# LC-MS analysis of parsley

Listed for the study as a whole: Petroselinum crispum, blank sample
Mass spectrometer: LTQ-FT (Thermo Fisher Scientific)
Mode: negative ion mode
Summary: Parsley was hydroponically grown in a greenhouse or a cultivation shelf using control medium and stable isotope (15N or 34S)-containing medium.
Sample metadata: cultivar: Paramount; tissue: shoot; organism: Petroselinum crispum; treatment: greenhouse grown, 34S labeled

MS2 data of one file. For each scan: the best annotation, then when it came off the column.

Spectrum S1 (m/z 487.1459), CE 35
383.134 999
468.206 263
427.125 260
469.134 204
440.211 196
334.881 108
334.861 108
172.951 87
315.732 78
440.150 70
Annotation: The ion is C21H27O13-. Eluted at 40.3 min.
Peaks:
469.134 = C21H25O12- (H2O lost)
427.125 = C19H23O11- (C2H4O2 lost)
383.134 = C18H23O9-

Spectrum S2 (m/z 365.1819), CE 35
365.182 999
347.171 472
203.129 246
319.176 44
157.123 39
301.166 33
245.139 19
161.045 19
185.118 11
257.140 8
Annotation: The ion is C16H29O9-. Eluted at 40.8 min.
Peaks:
365.182 = precursor
347.171 = C16H27O8- (H2O lost)
319.176 = C15H27O7- (CH2O2 lost)
301.166 = C15H25O6- (CH2O2 + H2O lost)
245.139 = C12H21O5-
203.129 = C10H19O4-
157.123 = C9H17O2-

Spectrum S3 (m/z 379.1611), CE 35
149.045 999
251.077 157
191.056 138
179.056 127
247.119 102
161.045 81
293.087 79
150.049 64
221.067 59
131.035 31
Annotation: Ion C16H27O10-, likely [M-H]- of C16H28O10; structure open. Class: Fatty Acyls. Eluted at 36.6 min.
Peaks:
293.087 = C11H17O9- (C5H10O lost)
251.077 = C9H15O8-
247.119 = C11H19O6-
221.067 = C8H13O7-
191.056 = C7H11O6-
179.056 = C6H11O6-
161.045 = C6H9O5-
149.045 = C5H9O5-

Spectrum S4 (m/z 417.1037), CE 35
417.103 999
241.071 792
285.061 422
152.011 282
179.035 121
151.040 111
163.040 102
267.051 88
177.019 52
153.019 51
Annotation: Ion C17H21O12-, likely [M-H]- of C17H22O12; structure open. Eluted at 35.8 min.
Peaks:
417.103 = precursor
285.061 = C12H13O8-
267.051 = C12H11O7-
241.071 = C11H13O6-
179.035 = C9H7O4-
177.019 = C9H5O4-
163.040 = C9H7O3-
153.019 = C7H5O4-
152.011 = C7H4O4-•
151.040 = C8H7O3-

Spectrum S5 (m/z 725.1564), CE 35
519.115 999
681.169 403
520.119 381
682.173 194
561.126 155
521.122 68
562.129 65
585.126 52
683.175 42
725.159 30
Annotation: Ion C31H33O20-, likely [M-H]- of C31H34O20; structure open. Eluted at 39.0 min.
Peaks:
725.159 = precursor
681.169 = C30H33O18- (CO2 lost)
585.126 = C28H25O14-
561.126 = C26H25O14-
519.115 = C24H23O13-

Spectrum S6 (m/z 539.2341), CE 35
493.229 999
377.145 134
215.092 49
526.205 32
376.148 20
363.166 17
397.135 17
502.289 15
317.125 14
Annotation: Best ion formula, uncertain: C23H39O14-. Eluted at 35.6 min.
Peaks:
493.229 = C22H37O12- (CH2O2 lost)
377.145 = C16H25O10-
215.092 = C10H15O5-

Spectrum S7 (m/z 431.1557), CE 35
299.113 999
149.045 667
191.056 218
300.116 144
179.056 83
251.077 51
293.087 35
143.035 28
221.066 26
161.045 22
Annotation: Ion C19H27O11-, likely [M-H]- of C19H28O11; structure open. Eluted at 34.2 min.
Peaks:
299.113 = C14H19O7-
251.077 = C9H15O8-
191.056 = C7H11O6-
179.056 = C6H11O6-
149.045 = C5H9O5-

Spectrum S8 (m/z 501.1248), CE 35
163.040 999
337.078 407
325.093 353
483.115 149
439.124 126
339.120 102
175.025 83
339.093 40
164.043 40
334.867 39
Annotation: The ion is C21H25O14-. Eluted at 33.6 min.
Peaks:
483.115 = C21H23O13- (H2O lost)
439.124 = C20H23O11- (CH2O3 lost)
339.093 = C12H19O11-
337.078 = C12H17O11-
325.093 = C15H17O8-
175.025 = C6H7O6-
163.040 = C9H7O3-

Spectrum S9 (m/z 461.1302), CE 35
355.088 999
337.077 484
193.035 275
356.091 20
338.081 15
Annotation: Best ion formula, uncertain: C19H25O13-. Eluted at 32.2 min.
Peaks:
355.088 = C12H19O12-
337.077 = C12H17O11-
193.035 = C6H9O7-

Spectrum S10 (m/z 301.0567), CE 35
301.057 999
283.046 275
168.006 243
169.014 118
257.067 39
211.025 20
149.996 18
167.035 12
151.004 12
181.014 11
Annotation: Ion C12H13O9-, likely [M-H]- of C12H14O9; structure open. Class: Organooxygen compounds. Eluted at 32.1 min.
Structure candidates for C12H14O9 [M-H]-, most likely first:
O=C(O)c1cc(OC2OCC(O)C(O)C2O)cc(O)c1O (in silico) 0.09
O=C(O)c1c(O)ccc(OC2OCC(O)C(O)C2O)c1O (in silico) 0.03
none of these 0.88
Peaks:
301.057 = precursor
283.046 = C12H11O8- (H2O lost)
257.067 = C11H13O7- (CO2 lost)
211.025 = C9H7O6- (C3H6O3 lost)
181.014 = C8H5O5-
169.014 = C7H5O5-
168.006 = C7H4O5-•
167.035 = C8H7O4-

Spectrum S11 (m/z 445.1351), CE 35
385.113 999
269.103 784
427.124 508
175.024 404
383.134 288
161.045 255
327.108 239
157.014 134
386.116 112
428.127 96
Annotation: The ion is C19H25O12-. Class: Organooxygen compounds. Eluted at 35.0 min.
Peaks:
427.124 = C19H23O11- (H2O lost)
385.113 = C17H21O10- (C2H4O2 lost)
383.134 = C18H23O9- (CH2O3 lost)
327.108 = C15H19O8-
269.103 = C13H17O6-
175.024 = C6H7O6-
161.045 = C6H9O5-
157.014 = C6H5O5-

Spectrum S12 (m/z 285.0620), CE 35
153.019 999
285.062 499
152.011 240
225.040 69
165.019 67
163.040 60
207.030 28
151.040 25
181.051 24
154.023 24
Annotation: Ion C12H13O8-, likely [M-H]- of C12H14O8; structure open. Eluted at 35.5 min.
Structure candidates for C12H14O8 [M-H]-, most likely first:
O=C(O)c1cc(OC2OCC(O)C(O)C2O)ccc1O 0.13
none of these 0.87
Peaks:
285.062 = precursor
225.040 = C10H9O6- (C2H4O2 lost)
165.019 = C8H5O4-
163.040 = C9H7O3-
153.019 = C7H5O4-
152.011 = C7H4O4-•

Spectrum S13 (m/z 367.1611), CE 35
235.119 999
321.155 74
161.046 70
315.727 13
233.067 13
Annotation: The ion is C15H27O10-. Eluted at 34.0 min.
Peaks:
321.155 = C14H25O8- (CH2O2 lost)
235.119 = C10H19O6-
161.046 = C6H9O5-

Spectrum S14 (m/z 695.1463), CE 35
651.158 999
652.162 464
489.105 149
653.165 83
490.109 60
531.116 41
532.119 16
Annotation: Ion C30H31O19-, likely [M-H]- of C30H32O19; structure open. Eluted at 38.6 min.
Peaks:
651.158 = C29H31O17- (CO2 lost)
531.116 = C25H23O13-
489.105 = C23H21O12-

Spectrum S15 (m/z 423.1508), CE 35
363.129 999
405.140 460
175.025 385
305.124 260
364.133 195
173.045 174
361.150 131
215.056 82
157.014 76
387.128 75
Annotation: The ion is C17H27O12-. Eluted at 33.7 min.
Peaks:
405.140 = C17H25O11- (H2O lost)
387.128 = C17H23O10- (2 H2O lost)
363.129 = C15H23O10- (C2H4O2 lost)
361.150 = C16H25O9- (CH2O3 lost)
305.124 = C13H21O8-
215.056 = C9H11O6-
175.025 = C6H7O6-
173.045 = C7H9O5-
157.014 = C6H5O5-

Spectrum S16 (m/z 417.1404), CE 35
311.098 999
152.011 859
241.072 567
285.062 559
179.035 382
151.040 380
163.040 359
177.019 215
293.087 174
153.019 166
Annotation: Best ion formula, uncertain: C18H25O11-. Eluted at 35.7 min.
Peaks:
311.098 = C11H19O10-
293.087 = C11H17O9-
285.062 = C12H13O8-
241.072 = C11H13O6-
179.035 = C9H7O4-
177.019 = C9H5O4-
163.040 = C9H7O3-
153.019 = C7H5O4-
152.011 = C7H4O4-•
151.040 = C8H7O3-

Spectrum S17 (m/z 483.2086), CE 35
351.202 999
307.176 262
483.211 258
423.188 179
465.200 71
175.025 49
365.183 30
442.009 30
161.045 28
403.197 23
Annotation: The ion is C20H35O13-. Eluted at 36.8 min.
Peaks:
483.211 = precursor
465.200 = C20H33O12- (H2O lost)
423.188 = C18H31O11- (C2H4O2 lost)
351.202 = C16H31O8-
307.176 = C14H27O7-
175.025 = C6H7O6-

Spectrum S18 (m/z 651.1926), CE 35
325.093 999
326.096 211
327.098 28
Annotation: The ion is C30H35O16-. Eluted at 37.2 min.
Peaks:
325.093 = C15H17O8-

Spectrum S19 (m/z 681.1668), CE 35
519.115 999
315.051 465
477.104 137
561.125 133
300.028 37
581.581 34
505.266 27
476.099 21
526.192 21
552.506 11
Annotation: Ion C30H33O18-, likely [M-H]- of C30H34O18; structure open. Class: Flavonoids. Eluted at 39.1 min.
Structure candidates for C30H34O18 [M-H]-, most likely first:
COc1cc(-c2oc3cc(OC4OC(CO)C(O)C(O)C4O)cc(O)c3c(=O)c2OC2OC(COC(C)=O)C(O)C(O)C2O)ccc1O (in silico) 0.10
none of these 0.90
Peaks:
561.125 = C26H25O14-
519.115 = C24H23O13-
477.104 = C22H21O12-
315.051 = C16H11O7-

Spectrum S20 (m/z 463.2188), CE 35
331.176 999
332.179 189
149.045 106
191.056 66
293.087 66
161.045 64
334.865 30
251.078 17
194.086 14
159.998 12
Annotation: Ion C21H35O11-, likely [M-H]- of C21H36O11; structure open. Eluted at 40.9 min.
Structure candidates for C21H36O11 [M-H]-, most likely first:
C=CC(C)(CCC=C(C)CO)OC1OC(COC2OCC(O)C(O)C2O)C(O)C(O)C1O 0.05
CC1(C)C2CC(OC3OC(COC4OCC(O)(CO)C4O)C(O)C(O)C3O)C1(C)CC2O 0.05
none of these 0.90
Peaks:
331.176 = C16H27O7-
293.087 = C11H17O9-
191.056 = C7H11O6-
161.045 = C6H9O5-
149.045 = C5H9O5-

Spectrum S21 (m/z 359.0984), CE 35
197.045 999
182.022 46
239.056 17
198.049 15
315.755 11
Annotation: Ion C15H19O10-, likely [M-H]- of C15H20O10; structure open. Eluted at 33.3 min.
Structure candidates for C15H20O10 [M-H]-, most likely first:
6'-Methoxypolygoacetophenoside, COc1cc(O)c(OC2OC(CO)C(O)C(O)C2O)c(O)c1C(C)=O 0.08
Glucosyringic acid, COc1cc(C(=O)O)cc(OC)c1OC1OC(CO)C(O)C(O)C1O 0.04
none of these 0.88
Peaks:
197.045 = C9H9O5-

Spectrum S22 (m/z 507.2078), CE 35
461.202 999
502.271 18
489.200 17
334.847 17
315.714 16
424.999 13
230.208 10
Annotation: The ion is C22H35O13-. Eluted at 37.7 min.
Peaks:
461.202 = C21H33O11- (CH2O2 lost)

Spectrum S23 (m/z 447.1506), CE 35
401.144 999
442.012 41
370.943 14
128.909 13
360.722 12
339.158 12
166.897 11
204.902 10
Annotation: The ion is C19H27O12-. Eluted at 38.2 min.
Peaks:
401.144 = C18H25O10- (CH2O2 lost)

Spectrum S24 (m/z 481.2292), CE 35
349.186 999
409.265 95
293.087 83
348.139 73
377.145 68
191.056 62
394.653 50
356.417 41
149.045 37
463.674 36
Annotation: The ion is C21H37O12-. Eluted at 34.9 min.
Peaks:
377.145 = C16H25O10-
349.186 = C16H29O8-
293.087 = C11H17O9-
191.056 = C7H11O6-

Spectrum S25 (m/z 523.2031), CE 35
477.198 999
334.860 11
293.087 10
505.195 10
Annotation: The ion is C22H35O14-. Eluted at 32.8 min.
Peaks:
477.198 = C21H33O12- (CH2O2 lost)

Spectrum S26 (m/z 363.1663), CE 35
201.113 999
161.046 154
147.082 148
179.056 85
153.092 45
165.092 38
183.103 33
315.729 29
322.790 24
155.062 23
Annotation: The ion is C16H27O9-. Eluted at 31.7 min.
Peaks:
201.113 = C10H17O4-
179.056 = C6H11O6-
161.046 = C6H9O5-
153.092 = C9H13O2-
147.082 = C10H11O-

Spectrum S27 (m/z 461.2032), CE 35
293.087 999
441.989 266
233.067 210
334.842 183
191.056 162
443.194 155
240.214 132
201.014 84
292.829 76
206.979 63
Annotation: The ion is C21H33O11-. Eluted at 37.9 min.
Peaks:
443.194 = C21H31O10- (H2O lost)
293.087 = C11H17O9-
233.067 = C9H13O7-
206.979 = C5H3O9-
191.056 = C7H11O6-

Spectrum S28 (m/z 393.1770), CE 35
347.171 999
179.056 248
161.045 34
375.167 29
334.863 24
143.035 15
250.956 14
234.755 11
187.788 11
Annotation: The ion is C17H29O10-. Eluted at 35.5 min.
Peaks:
347.171 = C16H27O8- (CH2O2 lost)
179.056 = C6H11O6-

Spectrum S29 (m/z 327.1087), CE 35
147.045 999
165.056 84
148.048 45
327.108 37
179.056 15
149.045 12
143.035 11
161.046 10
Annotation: Ion C15H19O8-, likely [M-H]- of C15H20O8; structure open. Eluted at 39.5 min.
Peaks:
327.108 = precursor
165.056 = C9H9O3-
147.045 = C9H7O2-

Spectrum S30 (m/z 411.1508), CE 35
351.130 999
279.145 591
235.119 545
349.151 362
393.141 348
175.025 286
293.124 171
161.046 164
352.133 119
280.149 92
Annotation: The ion is C16H27O12-. Eluted at 32.1 min.
Peaks:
393.141 = C16H25O11- (H2O lost)
351.130 = C14H23O10- (C2H4O2 lost)
349.151 = C15H25O9- (CH2O3 lost)
293.124 = C12H21O8-
279.145 = C12H23O7-
235.119 = C10H19O6-
175.025 = C6H7O6-
161.046 = C6H9O5-

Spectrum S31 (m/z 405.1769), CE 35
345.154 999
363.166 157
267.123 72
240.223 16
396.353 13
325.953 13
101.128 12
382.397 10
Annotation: The ion is C18H29O10-. Eluted at 34.7 min.
Peaks:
363.166 = C16H27O9- (C2H2O lost)
345.154 = C16H25O8- (C2H4O2 lost)
267.123 = C14H19O5-

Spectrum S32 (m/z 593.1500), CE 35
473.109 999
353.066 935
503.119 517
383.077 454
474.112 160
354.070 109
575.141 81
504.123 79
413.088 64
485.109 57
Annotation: Level 2: Vicenin 2 | C27H30O15 | [M-H]- | O=c1cc(-c2ccc(O)cc2)oc2c(C3OC(CO)C(O)C(O)C3O)c(O)c(C3OC(CO)C(O)C(O)C3O)c(O)c12. Class: Flavonoids. Eluted at 37.7 min.
Peaks:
575.141 = C27H27O14- (H2O lost)
503.119 = C24H23O12- (C3H6O3 lost)
485.109 = C24H21O11-
473.109 = C23H21O11-
413.088 = C21H17O9-
383.077 = C20H15O8-
353.066 = C19H13O7-

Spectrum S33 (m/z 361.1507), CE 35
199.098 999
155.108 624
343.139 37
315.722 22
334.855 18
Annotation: Best ion formula, uncertain: C16H25O9-. Eluted at 41.2 min.
Peaks:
199.098 = C10H15O4-
155.108 = C9H15O2-
